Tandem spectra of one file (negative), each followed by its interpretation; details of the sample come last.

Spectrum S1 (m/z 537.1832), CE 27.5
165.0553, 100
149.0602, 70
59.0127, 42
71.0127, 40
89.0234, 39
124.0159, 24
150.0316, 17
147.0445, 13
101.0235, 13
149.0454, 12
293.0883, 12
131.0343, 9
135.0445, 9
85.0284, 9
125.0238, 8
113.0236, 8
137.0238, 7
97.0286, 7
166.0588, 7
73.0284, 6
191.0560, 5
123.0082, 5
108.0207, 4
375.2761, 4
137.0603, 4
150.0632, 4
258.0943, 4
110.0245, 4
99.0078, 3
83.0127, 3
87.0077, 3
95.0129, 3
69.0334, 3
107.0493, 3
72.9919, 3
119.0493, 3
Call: Formula C22H25F3N8O5 ([M-H]-), rings plus double bonds: 13. No structure assigned.
Annotated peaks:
  m/z 191.0560 C6H6F3N4-
  m/z 149.0454 C5H9O5-
  m/z 137.0238 C7H5O3-
  m/z 131.0343 C5H7O4-
  m/z 125.0238 C6H5O3-

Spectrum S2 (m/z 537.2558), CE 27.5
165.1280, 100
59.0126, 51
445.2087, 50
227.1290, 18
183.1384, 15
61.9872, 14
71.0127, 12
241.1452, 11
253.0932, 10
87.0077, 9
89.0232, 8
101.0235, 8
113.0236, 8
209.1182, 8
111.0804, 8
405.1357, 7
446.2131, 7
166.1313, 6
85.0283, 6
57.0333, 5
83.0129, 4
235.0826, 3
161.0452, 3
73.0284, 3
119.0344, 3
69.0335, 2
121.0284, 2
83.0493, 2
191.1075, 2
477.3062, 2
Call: Composition C24H41O13-; not identified further. (p = 0.96).
Annotated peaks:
  m/z 445.2087 C21H33O10- (loss of C3H8O3)
  m/z 253.0932 C9H17O8-
  m/z 241.1452 C13H21O4-
  m/z 227.1290 C12H19O4-
  m/z 209.1182 C12H17O3-
  m/z 183.1384 C11H19O2-
  m/z 165.1280 C11H17O-

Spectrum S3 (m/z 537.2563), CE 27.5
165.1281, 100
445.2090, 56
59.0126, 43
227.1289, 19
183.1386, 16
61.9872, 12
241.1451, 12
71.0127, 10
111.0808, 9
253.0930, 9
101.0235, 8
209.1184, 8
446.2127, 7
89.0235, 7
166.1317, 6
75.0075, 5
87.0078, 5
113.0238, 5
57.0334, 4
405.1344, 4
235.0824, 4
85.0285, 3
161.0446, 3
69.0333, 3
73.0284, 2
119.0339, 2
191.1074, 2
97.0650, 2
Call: Composition C24H41O13-; not identified further. (p = 0.96).
Annotated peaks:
  m/z 445.2090 C21H33O10- (loss of C3H8O3)
  m/z 253.0930 C9H17O8-
  m/z 241.1451 C13H21O4-
  m/z 227.1289 C12H19O4-
  m/z 209.1184 C12H17O3-
  m/z 183.1386 C11H19O2-
  m/z 165.1281 C11H17O-
  m/z 113.0238 C5H5O3-
  m/z 111.0808 C7H11O-

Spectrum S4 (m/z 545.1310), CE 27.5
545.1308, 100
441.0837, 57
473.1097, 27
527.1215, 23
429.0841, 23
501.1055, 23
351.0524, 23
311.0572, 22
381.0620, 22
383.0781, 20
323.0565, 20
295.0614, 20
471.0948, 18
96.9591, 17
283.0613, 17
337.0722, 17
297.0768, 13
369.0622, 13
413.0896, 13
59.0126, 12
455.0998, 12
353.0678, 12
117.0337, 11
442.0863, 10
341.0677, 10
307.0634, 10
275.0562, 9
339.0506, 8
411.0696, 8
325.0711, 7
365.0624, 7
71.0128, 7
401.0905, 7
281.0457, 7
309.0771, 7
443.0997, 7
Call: Composition C26H25O13-; not identified further. (p = 0.99).
Annotated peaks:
  m/z 545.1308 C26H25O13- (precursor)
  m/z 527.1215 C26H23O12- (loss of H2O)
  m/z 501.1055 C24H21O12- (loss of C2H4O)
  m/z 473.1097 C23H21O11- (loss of C3H4O2)
  m/z 471.0948 C23H19O11- (loss of C3H6O2)
  m/z 455.0998 C23H19O10- (loss of C3H6O3)
  m/z 443.0997 C22H19O10-
  m/z 441.0837 C22H17O10-
  m/z 429.0841 C21H17O10-
  m/z 413.0896 C21H17O9-
  m/z 383.0781 C20H15O8-
  m/z 381.0620 C20H13O8-
  m/z 369.0622 C19H13O8-
  m/z 353.0678 C19H13O7-
  m/z 351.0524 C19H11O7-
  m/z 341.0677 C18H13O7-
  m/z 339.0506 C18H11O7-
  m/z 337.0722 C19H13O6-
  m/z 325.0711 C18H13O6-
  m/z 323.0565 C18H11O6-
  m/z 311.0572 C17H11O6-
  m/z 309.0771 C18H13O5-
  m/z 297.0768 C17H13O5-
  m/z 295.0614 C17H11O5-
  m/z 283.0613 C16H11O5-
  m/z 281.0457 C16H9O5-
  m/z 275.0562 C14H11O6-

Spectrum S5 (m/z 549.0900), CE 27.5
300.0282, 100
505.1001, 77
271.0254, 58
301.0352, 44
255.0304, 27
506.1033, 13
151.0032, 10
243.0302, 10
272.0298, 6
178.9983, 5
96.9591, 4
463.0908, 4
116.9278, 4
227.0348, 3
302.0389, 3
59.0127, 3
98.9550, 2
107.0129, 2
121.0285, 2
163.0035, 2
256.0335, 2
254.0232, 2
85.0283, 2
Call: Likely formula C24H22O15 ([M-H]-, ion C24H21O15-). Class: Flavonoids. (p = 0.99).
Annotated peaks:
  m/z 505.1001 C23H21O13- (loss of CO2)
  m/z 301.0352 C15H9O7-
  m/z 300.0282 C15H8O7-•
  m/z 243.0302 C13H7O5-
Ranked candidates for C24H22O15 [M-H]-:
  Quercetin 3-O-malonylglucoside, O=C(O)CC(=O)OCC1OC(Oc2c(-c3ccc(O)c(O)c3)oc3cc(O)cc(O)c3c2=O)C(O)C(O)C1O (30%)
  O=C(O)CC(=O)OC1C(Oc2c(-c3ccc(O)c(O)c3)oc3cc(O)cc(O)c3c2=O)OC(CO)C(O)C1O (8%)
  O=C(O)CC(=O)OC1C(O)C(CO)OC(Oc2c(-c3ccc(O)c(O)c3)oc3cc(O)cc(O)c3c2=O)C1O (6%)
  something else (56%)

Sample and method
Species named by the depositors: Lespedeza thunbergii subsp. Formosa
Mass spectrometer: Q Exactive
Study: Reference metabolome of Lespedeza thunbergii subsp. Formosa, several tissues, redundant spectra removed
